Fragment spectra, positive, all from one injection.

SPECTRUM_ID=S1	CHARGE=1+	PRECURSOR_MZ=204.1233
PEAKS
m/z 60.0449: 24 C2H6NO+ (C7H12O3 lost)
m/z 60.0814: 28 C3H10N+ (C6H8O4 lost)
m/z 84.9597: 5
m/z 85.0286: 100 C4H5O2+ (C5H13NO2 lost)
m/z 112.1122: 18 C7H14N+ (C2H4O4 lost)
m/z 123.9460: 4
m/z 128.9504: 14
m/z 129.1388: 24
m/z 130.1418: 5
m/z 144.1016: 4
m/z 145.0496: 15 C6H9O4+ (C3H9N lost)
m/z 146.9610: 12
m/z 163.9401: 18
m/z 176.9725: 3
m/z 181.9514: 6
m/z 181.9789: 5
m/z 199.9901: 5
m/z 204.1231: 44 precursor
ID: The ion is C9H18NO4+. (p = 1.00). tR 17 s.
Candidates for C9H18NO4 [M+H]+, with the chance of each: 0.30 Acetylcarnitine, CC(=O)OC(CC(=O)O)C[N+](C)(C)C | 0.70 none of these

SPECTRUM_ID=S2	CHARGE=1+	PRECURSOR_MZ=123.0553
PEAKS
m/z 56.9653: 18
m/z 70.0129: 12
m/z 79.0181: 100 C5H3O+ (CH4N2 lost)
m/z 80.0497: 7 C5H6N+ (HNCO lost)
m/z 88.0233: 67
m/z 96.0444: 3
m/z 97.0078: 2
m/z 97.0285: 4
m/z 105.0699: 2
m/z 123.0553: 62 precursor
ID: Ion C6H7N2O+, likely [M+H]+ of C6H6N2O; structure open. Likely class: Pyridines and derivatives. (p = 0.97). tR 101 s.
Candidates for C6H6N2O [M+H]+, with the chance of each: 0.42 Nicotinamide, NC(=O)c1cccnc1 | 0.58 none of these

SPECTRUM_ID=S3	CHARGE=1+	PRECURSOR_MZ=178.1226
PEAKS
m/z 58.0656: 16 C3H8N+ (C8H8O lost)
m/z 88.0215: 8
m/z 91.0541: 11 C7H7+ (C4H9NO lost)
m/z 96.9378: 3
m/z 113.9639: 4
m/z 115.9796: 3
m/z 118.0864: 4
m/z 119.0492: 47 C8H7O+ (C3H9N lost)
m/z 128.9509: 3
m/z 131.9740: 11
m/z 132.9693: 4
m/z 141.9591: 3
m/z 150.9807: 3
m/z 154.9420: 3
m/z 155.9747: 24
m/z 159.9706: 2
m/z 172.9523: 20
m/z 178.1227: 100 precursor
ID: The ion is C11H16NO+. (p = 0.99). tR 108 s.
Candidates for C11H16NO [M]+, with the chance of each: 0.30 (2-formylphenyl)methyl-trimethylazanium, C[N+](C)(C)Cc1ccccc1C=O | 0.27 (3-formylphenyl)methyl-trimethylazanium, C[N+](C)(C)Cc1cccc(C=O)c1 | 0.10 trimethyl(phenacyl)azanium, C[N+](C)(C)CC(=O)c1ccccc1 | 0.08 (4-formylphenyl)methyl-trimethylazanium, C[N+](C)(C)Cc1ccc(C=O)cc1 | 0.25 none of these

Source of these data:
Sample: a blank or control run
